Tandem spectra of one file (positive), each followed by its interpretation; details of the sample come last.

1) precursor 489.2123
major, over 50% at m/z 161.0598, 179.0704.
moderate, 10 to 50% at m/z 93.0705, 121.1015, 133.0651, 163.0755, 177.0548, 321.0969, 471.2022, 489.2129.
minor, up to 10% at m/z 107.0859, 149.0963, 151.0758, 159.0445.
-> Composition C26H33O9+; not identified further. Estimated probability 1.00. RT = 5.2 min.
Peak formulas, by exact mass: 489.2129 C26H33O9+ (precursor) | 471.2022 C26H31O8+ loss of H2O | 321.0969 C16H17O7+ loss of C10H16O2 | 179.0704 C10H11O3+ | 177.0548 C10H9O3+ | 163.0755 C10H11O2+ | 161.0598 C10H9O2+ | 159.0445 C10H7O2+ | 151.0758 C9H11O2+ | 149.0963 C10H13O+ | 133.0651 C9H9O+ | 121.1015 C9H13+ | 107.0859 C8H11+ | 93.0705 C7H9+

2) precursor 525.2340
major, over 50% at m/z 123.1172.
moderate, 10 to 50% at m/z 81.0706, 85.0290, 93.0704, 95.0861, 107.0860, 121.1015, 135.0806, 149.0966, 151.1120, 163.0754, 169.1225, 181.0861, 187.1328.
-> Likely formula C26H36O11 ([M+H]+, ion C26H37O11+). Estimated probability 0.80. RT = 5.9 min.
Peak formulas, by exact mass: 187.1328 C10H19O3+ | 181.0861 C10H13O3+ | 169.1225 C10H17O2+ | 163.0754 C10H11O2+ | 151.1120 C10H15O+ | 149.0966 C10H13O+ | 135.0806 C9H11O+ | 123.1172 C9H15+ | 121.1015 C9H13+ | 107.0860 C8H11+ | 95.0861 C7H11+ | 93.0704 C7H9+ | 85.0290 C4H5O2+ | 81.0706 C6H9+

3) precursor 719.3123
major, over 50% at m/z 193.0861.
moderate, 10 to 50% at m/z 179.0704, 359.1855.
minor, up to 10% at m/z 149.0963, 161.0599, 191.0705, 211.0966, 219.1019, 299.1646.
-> Tentative composition C33H51O17+. Likely class: Prenol lipids. Estimated probability 0.81. RT = 5.2 min.
Peak formulas, by exact mass: 359.1855 C21H27O5+ | 211.0966 C11H15O4+ | 193.0861 C11H13O3+ | 191.0705 C11H11O3+ | 179.0704 C10H11O3+ | 161.0599 C10H9O2+

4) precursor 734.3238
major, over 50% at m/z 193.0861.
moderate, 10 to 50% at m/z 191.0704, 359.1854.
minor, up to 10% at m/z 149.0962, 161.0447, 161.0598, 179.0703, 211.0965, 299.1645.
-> Likely formula C33H48O17 ([M+NH4]+, ion C33H52NO17+). Likely class: Prenol lipids. Estimated probability 0.98. RT = 5.4 min.
Ranked candidates for C33H48O17 [M+NH4]+: C=CC(C)(CCC=C(C)C(=O)OC1CC2C(C(=O)OC)=COC(OC3OC(CO)C(O)C(=O)C3O)C2C1C)OC1OC(CO)C(O)C(O)C1O (in silico) 0.17 | other 0.83
Peak formulas, by exact mass: 359.1854 C21H27O5+ | 193.0861 C11H13O3+ | 191.0704 C11H11O3+ | 179.0703 C10H11O3+ | 161.0598 C10H9O2+ | 161.0447 C6H9O5+

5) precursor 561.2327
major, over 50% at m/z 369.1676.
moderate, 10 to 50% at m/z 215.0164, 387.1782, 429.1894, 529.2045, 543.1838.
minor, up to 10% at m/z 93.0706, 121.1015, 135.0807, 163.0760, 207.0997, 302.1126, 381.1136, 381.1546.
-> Likely formula C27H38O11 ([M+Na]+, ion C27H38NaO11+). Likely class: Prenol lipids. Estimated probability 0.90. RT = 5.9 min.
Peak formulas, by exact mass: 529.2045 C26H34NaO10+ loss of CH4O | 429.1894 C22H30NaO7+ loss of C5H8O4 | 387.1782 C20H28NaO6+ loss of C7H10O5 | 369.1676 C20H26NaO5+ loss of C7H12O6 | 215.0164 C6H8NaO7+

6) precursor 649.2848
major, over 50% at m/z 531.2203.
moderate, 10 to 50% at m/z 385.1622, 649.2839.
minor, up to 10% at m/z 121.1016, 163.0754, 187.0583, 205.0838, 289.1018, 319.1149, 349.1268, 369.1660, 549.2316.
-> Likely formula C31H46O13 ([M+Na]+, ion C31H46NaO13+). Estimated probability 0.96. RT = 5.3 min.
Peak formulas, by exact mass: 649.2839 C31H46NaO13+ (precursor) | 531.2203 C26H36NaO10+ loss of C5H10O3 | 385.1622 C20H26NaO6+ | 187.0583 C6H12NaO5+

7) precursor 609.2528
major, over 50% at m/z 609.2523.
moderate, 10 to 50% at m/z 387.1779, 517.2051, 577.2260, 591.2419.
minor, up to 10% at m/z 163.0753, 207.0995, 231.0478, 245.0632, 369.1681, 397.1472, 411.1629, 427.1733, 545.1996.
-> Likely formula C28H42O13 ([M+Na]+, ion C28H42NaO13+). Likely class: Prenol lipids. Estimated probability 0.96. RT = 5.6 min.
Peak formulas, by exact mass: 609.2523 C28H42NaO13+ (precursor) | 591.2419 C28H40NaO12+ loss of H2O | 577.2260 C27H38NaO12+ loss of CH4O | 411.1629 C18H28NaO9+ loss of C10H14O4 | 397.1472 C17H26NaO9+ | 387.1779 C20H28NaO6+ | 369.1681 C20H26NaO5+ | 245.0632 C8H14NaO7+ | 231.0478 C7H12NaO7+ | 207.0995 C10H16NaO3+ | 163.0753 C10H11O2+

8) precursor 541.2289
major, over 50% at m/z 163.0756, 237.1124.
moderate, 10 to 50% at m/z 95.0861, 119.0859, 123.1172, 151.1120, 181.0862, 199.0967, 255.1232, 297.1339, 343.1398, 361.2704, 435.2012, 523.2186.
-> Tentative composition C26H37O12+. Estimated probability 0.90. RT = 6.3 min.
Peak formulas, by exact mass: 523.2186 C26H35O11+ loss of H2O | 435.2012 C23H31O8+ loss of C3H6O4 | 343.1398 C16H23O8+ loss of C10H14O4 | 297.1339 C15H21O6+ | 255.1232 C13H19O5+ | 237.1124 C13H17O4+ | 199.0967 C10H15O4+ | 181.0862 C10H13O3+ | 163.0756 C10H11O2+ | 151.1120 C10H15O+ | 123.1172 C9H15+ | 119.0859 C9H11+ | 95.0861 C7H11+

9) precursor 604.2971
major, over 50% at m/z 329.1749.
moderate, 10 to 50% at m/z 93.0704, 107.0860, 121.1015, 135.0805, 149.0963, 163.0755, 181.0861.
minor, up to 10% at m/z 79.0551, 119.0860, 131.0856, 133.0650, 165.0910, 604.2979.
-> Likely formula C28H42O13 ([M+NH4]+, ion C28H46NO13+). Estimated probability 0.99. RT = 5.5 min.
Peak formulas, by exact mass: 604.2979 C28H46NO13+ (precursor) | 329.1749 C20H25O4+ | 181.0861 C10H13O3+ | 165.0910 C10H13O2+ | 163.0755 C10H11O2+ | 149.0963 C10H13O+ | 135.0805 C9H11O+ | 121.1015 C9H13+ | 107.0860 C8H11+ | 93.0704 C7H9+

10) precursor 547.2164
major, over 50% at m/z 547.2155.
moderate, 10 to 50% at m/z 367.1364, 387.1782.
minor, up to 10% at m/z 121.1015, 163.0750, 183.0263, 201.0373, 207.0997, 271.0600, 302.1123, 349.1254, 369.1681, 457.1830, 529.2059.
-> Likely formula C26H36O11 ([M+Na]+, ion C26H36NaO11+). Likely class: Prenol lipids. Estimated probability 0.98. RT = 5.6 min.
Peak formulas, by exact mass: 547.2155 C26H36NaO11+ (precursor) | 529.2059 C26H34NaO10+ loss of H2O | 457.1830 C23H30NaO8+ loss of C3H6O3 | 387.1782 C20H28NaO6+ loss of C6H8O5 | 369.1681 C20H26NaO5+ loss of C6H10O6 | 367.1364 C16H24NaO8+ loss of C10H12O3 | 349.1254 C16H22NaO7+ loss of C10H14O4 | 302.1123 C15H19NaO5+• | 271.0600 C15H11O5+ | 207.0997 C10H16NaO3+ | 201.0373 C6H10NaO6+ | 183.0263 C6H8NaO5+ | 163.0750 C10H11O2+ | 121.1015 C9H13+

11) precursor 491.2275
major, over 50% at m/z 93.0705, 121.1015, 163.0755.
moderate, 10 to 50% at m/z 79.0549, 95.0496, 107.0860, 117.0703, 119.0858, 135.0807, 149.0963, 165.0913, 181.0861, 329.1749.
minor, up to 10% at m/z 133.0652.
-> Composition C26H35O9+; not identified further. Estimated probability 0.91. RT = 5.2 min.
Peak formulas, by exact mass: 329.1749 C20H25O4+ loss of C6H10O5 | 181.0861 C10H13O3+ | 165.0913 C10H13O2+ | 163.0755 C10H11O2+ | 149.0963 C10H13O+ | 135.0807 C9H11O+ | 133.0652 C9H9O+ | 121.1015 C9H13+ | 119.0858 C9H11+ | 117.0703 C9H9+ | 107.0860 C8H11+ | 95.0496 C6H7O+ | 93.0705 C7H9+ | 79.0549 C6H7+

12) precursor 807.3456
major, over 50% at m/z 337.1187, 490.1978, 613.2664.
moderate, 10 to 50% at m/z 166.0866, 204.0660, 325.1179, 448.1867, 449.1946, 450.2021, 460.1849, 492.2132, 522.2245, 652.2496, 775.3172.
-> Likely formula C41H50N4O13 ([M+H]+, ion C41H51N4O13+). Likely class: Tetrapyrroles and derivatives. Estimated probability 0.99. RT = 5.3 min.
Ranked candidates for C41H50N4O13 [M+H]+: C=CC1=C(C)C(Cc2[nH]c(C3c4[nH]c(Cc5[nH]c(C=O)c(C)c5CCOC5OC(CO)C(O)C(O)C5O)c(C)c4C(=O)C3C(=O)OC)c(CCC(=O)O)c2C)NC1=O 0.48 | other 0.52
Peak formulas, by exact mass: 775.3172 C40H47N4O12+ loss of CH4O | 652.2496 C33H38N3O11+ loss of C8H13NO2 | 522.2245 C28H32N3O7+ | 492.2132 C27H30N3O6+ | 490.1978 C27H28N3O6+ | 460.1849 C23H28N2O8+• | 450.2021 C25H28N3O5+ | 448.1867 C25H26N3O5+ | 337.1187 C19H17N2O4+ | 325.1179 C18H17N2O4+ | 204.0660 C11H10NO3+ | 166.0866 C9H12NO2+

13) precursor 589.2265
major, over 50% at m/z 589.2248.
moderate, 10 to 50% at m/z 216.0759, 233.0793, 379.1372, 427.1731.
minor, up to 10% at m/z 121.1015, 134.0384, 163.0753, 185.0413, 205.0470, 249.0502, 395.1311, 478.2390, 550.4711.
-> Likely formula C28H38O12 ([M+Na]+, ion C28H38NaO12+). Estimated probability 0.97. RT = 6.3 min.
Peak formulas, by exact mass: 589.2248 C28H38NaO12+ (precursor) | 427.1731 C22H28NaO7+ loss of C6H10O5 | 395.1311 C17H24NaO9+ loss of C11H14O3 | 379.1372 C17H24NaO8+ | 233.0793 C11H14NaO4+ | 216.0759 C11H13NaO3+• | 205.0470 C9H10NaO4+ | 163.0753 C10H11O2+ | 121.1015 C9H13+

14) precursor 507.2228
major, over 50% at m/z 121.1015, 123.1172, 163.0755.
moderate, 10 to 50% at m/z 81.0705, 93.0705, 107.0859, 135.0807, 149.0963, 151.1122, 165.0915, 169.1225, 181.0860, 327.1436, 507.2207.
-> Tentative composition C26H35O10+. Estimated probability 0.82. RT = 5.5 min.
Peak formulas, by exact mass: 507.2207 C26H35O10+ (precursor) | 327.1436 C16H23O7+ loss of C10H12O3 | 181.0860 C10H13O3+ | 169.1225 C10H17O2+ | 165.0915 C10H13O2+ | 163.0755 C10H11O2+ | 151.1122 C10H15O+ | 149.0963 C10H13O+ | 135.0807 C9H11O+ | 123.1172 C9H15+ | 121.1015 C9H13+ | 107.0859 C8H11+ | 93.0705 C7H9+ | 81.0705 C6H9+

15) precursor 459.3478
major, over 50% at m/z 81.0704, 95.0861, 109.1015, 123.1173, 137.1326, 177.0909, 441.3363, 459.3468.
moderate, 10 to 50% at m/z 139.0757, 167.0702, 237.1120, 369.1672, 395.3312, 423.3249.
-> Composition C29H47O4+; not identified further. Estimated probability 0.96. RT = 6.0 min.
Peak formulas, by exact mass: 459.3468 C29H47O4+ (precursor) | 441.3363 C29H45O3+ loss of H2O | 423.3249 C29H43O2+ loss of 2 H2O | 395.3312 C28H43O+ loss of CH2O2 + H2O | 237.1120 C13H17O4+ | 177.0909 C11H13O2+ | 167.0702 C9H11O3+ | 139.0757 C8H11O2+ | 137.1326 C10H17+ | 123.1173 C9H15+ | 109.1015 C8H13+ | 95.0861 C7H11+ | 81.0704 C6H9+

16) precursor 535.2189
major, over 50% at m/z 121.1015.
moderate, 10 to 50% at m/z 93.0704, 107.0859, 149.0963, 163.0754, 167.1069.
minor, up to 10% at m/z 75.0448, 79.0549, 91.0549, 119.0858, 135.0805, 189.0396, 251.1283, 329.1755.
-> Composition C27H35O11+; not identified further. Estimated probability 0.97. RT = 6.3 min.
Peak formulas, by exact mass: 189.0396 C7H9O6+ | 167.1069 C10H15O2+ | 163.0754 C10H11O2+ | 149.0963 C10H13O+ | 135.0805 C9H11O+ | 121.1015 C9H13+ | 107.0859 C8H11+ | 93.0704 C7H9+ | 79.0549 C6H7+ | 75.0448 C3H7O2+

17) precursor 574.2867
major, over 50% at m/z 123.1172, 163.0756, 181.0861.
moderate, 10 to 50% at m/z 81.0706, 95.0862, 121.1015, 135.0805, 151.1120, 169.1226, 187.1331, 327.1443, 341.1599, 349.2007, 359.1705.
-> Likely formula C27H40O12 ([M+NH4]+, ion C27H44NO12+). Estimated probability 0.98. RT = 5.7 min.
Peak formulas, by exact mass: 359.1705 C17H27O8+ | 349.2007 C20H29O5+ | 341.1599 C17H25O7+ | 327.1443 C16H23O7+ | 187.1331 C10H19O3+ | 181.0861 C10H13O3+ | 169.1226 C10H17O2+ | 163.0756 C10H11O2+ | 151.1120 C10H15O+ | 135.0805 C9H11O+ | 123.1172 C9H15+ | 121.1015 C9H13+ | 95.0862 C7H11+ | 81.0706 C6H9+

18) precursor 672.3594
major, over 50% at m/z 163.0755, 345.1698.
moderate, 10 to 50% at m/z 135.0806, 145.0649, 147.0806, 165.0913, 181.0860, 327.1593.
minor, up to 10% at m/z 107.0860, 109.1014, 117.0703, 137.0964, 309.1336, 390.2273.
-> Likely formula C33H50O13 ([M+NH4]+, ion C33H54NO13+). Estimated probability 0.96. RT = 5.2 min.
Peak formulas, by exact mass: 390.2273 C22H32NO5+ | 345.1698 C20H25O5+ | 327.1593 C20H23O4+ | 309.1336 C16H21O6+ | 181.0860 C10H13O3+ | 165.0913 C10H13O2+ | 163.0755 C10H11O2+ | 147.0806 C10H11O+ | 145.0649 C10H9O+ | 137.0964 C9H13O+ | 135.0806 C9H11O+ | 117.0703 C9H9+ | 109.1014 C8H13+ | 107.0860 C8H11+

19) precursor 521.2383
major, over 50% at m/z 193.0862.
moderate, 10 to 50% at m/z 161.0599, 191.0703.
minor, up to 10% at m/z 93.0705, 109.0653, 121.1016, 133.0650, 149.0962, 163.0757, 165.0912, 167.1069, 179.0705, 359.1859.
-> Composition C27H37O10+; not identified further. Estimated probability 0.95. RT = 5.2 min.
Peak formulas, by exact mass: 193.0862 C11H13O3+ | 191.0703 C11H11O3+ | 179.0705 C10H11O3+ | 161.0599 C10H9O2+ | 149.0962 C10H13O+ | 121.1016 C9H13+ | 109.0653 C7H9O+

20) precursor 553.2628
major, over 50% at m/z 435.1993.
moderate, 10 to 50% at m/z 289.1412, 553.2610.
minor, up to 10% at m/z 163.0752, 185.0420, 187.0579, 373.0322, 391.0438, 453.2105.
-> Likely formula C26H42O11 ([M+Na]+, ion C26H42NaO11+). Likely class: Prenol lipids. Estimated probability 0.96. RT = 6.1 min.
Peak formulas, by exact mass: 553.2610 C26H42NaO11+ (precursor) | 435.1993 C21H32NaO8+ loss of C5H10O3 | 289.1412 C15H22NaO4+ | 187.0579 C6H12NaO5+ | 185.0420 C6H10NaO5+

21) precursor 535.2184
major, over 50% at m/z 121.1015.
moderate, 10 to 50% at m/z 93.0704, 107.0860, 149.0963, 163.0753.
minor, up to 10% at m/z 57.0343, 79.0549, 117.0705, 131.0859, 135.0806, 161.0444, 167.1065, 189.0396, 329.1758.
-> Composition C27H35O11+; not identified further. Estimated probability 0.97. RT = 6.7 min.
Peak formulas, by exact mass: 329.1758 C20H25O4+ | 189.0396 C7H9O6+ | 163.0753 C10H11O2+ | 149.0963 C10H13O+ | 135.0806 C9H11O+ | 121.1015 C9H13+ | 117.0705 C9H9+ | 107.0860 C8H11+ | 93.0704 C7H9+ | 79.0549 C6H7+

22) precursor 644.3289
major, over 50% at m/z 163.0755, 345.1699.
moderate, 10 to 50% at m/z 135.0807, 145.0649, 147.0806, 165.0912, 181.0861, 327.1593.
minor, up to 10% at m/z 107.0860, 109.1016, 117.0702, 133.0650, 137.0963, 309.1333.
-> Likely formula C31H46O13 ([M+NH4]+, ion C31H50NO13+). Estimated probability 0.99. RT = 5.2 min.
Peak formulas, by exact mass: 345.1699 C20H25O5+ | 327.1593 C20H23O4+ | 309.1333 C16H21O6+ | 181.0861 C10H13O3+ | 165.0912 C10H13O2+ | 163.0755 C10H11O2+ | 147.0806 C10H11O+ | 145.0649 C10H9O+ | 137.0963 C9H13O+ | 135.0807 C9H11O+ | 117.0702 C9H9+ | 109.1016 C8H13+ | 107.0860 C8H11+

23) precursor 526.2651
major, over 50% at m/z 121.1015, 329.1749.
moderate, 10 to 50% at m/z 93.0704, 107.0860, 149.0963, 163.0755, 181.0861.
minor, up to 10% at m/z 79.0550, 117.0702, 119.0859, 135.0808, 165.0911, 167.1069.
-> Likely formula C26H36O10 ([M+NH4]+, ion C26H40NO10+). Likely class: Prenol lipids. Estimated probability 0.99. RT = 5.2 min.
Peak formulas, by exact mass: 329.1749 C20H25O4+ loss of C6H15NO6 | 181.0861 C10H13O3+ | 165.0911 C10H13O2+ | 163.0755 C10H11O2+ | 149.0963 C10H13O+ | 135.0808 C9H11O+ | 121.1015 C9H13+ | 107.0860 C8H11+ | 93.0704 C7H9+ | 79.0550 C6H7+

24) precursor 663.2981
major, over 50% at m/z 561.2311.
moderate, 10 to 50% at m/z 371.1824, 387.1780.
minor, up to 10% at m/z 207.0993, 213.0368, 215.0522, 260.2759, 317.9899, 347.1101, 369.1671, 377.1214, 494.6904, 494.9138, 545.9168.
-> Likely formula C32H48O13 ([M+Na]+, ion C32H48NaO13+). Likely class: Prenol lipids. Estimated probability 0.99. RT = 6.7 min.
Peak formulas, by exact mass: 561.2311 C27H38NaO11+ loss of C5H10O2 | 387.1780 C20H28NaO6+ | 377.1214 C17H22NaO8+ | 371.1824 C20H28NaO5+ | 369.1671 C20H26NaO5+ | 347.1101 C16H20NaO7+ | 215.0522 C7H12NaO6+ | 213.0368 C7H10NaO6+ | 207.0993 C10H16NaO3+

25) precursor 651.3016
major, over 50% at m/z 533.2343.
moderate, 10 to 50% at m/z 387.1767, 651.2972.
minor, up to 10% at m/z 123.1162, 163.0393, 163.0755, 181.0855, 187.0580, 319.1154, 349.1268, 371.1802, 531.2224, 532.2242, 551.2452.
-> Likely formula C31H48O13 ([M+Na]+, ion C31H48NaO13+). Estimated probability 0.97. RT = 5.2 min.
Peak formulas, by exact mass: 651.2972 C31H48NaO13+ (precursor) | 551.2452 C26H40NaO11+ loss of C5H8O2 | 533.2343 C26H38NaO10+ loss of C5H10O3 | 387.1767 C20H28NaO6+ | 187.0580 C6H12NaO5+

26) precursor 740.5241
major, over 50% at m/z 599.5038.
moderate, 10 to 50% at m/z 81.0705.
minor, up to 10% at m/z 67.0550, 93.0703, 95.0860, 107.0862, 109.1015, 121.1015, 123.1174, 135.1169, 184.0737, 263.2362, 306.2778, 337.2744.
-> Composition C41H75NO8P+; not identified further. Likely class: Glycerophospholipids. Estimated probability 1.00. RT = 8.0 min.
Peak formulas, by exact mass: 599.5038 C39H67O4+ loss of C2H8NO4P | 263.2362 C18H31O+ | 184.0737 C5H15NO4P+ | 123.1174 C9H15+ | 121.1015 C9H13+ | 109.1015 C8H13+ | 107.0862 C8H11+ | 95.0860 C7H11+ | 81.0705 C6H9+ | 67.0550 C5H7+

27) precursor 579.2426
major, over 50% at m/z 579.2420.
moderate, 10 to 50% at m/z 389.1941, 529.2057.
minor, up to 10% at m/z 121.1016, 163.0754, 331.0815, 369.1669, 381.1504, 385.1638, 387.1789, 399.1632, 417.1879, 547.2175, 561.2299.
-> Likely formula C27H40O12 ([M+Na]+, ion C27H40NaO12+). Likely class: Prenol lipids. Estimated probability 0.94. RT = 5.9 min.
Peak formulas, by exact mass: 579.2420 C27H40NaO12+ (precursor) | 561.2299 C27H38NaO11+ loss of H2O | 547.2175 C26H36NaO11+ loss of CH4O | 417.1879 C21H30NaO7+ loss of C6H10O5 | 399.1632 C17H28NaO9+ loss of C10H12O3 | 389.1941 C20H30NaO6+ loss of C7H10O6 | 387.1789 C20H28NaO6+ loss of C7H12O6 | 385.1638 C20H26NaO6+ loss of C7H14O6 | 369.1669 C20H26NaO5+ | 163.0754 C10H11O2+ | 121.1016 C9H13+

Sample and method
Sample origin: Penstemon hirsutus
Mass spectrometer: Orbitrap Fusion
Study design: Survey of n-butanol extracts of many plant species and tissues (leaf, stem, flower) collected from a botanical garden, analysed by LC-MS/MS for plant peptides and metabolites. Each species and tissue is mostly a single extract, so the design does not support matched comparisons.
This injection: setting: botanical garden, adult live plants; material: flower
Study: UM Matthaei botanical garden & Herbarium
Tags: Plant peptides
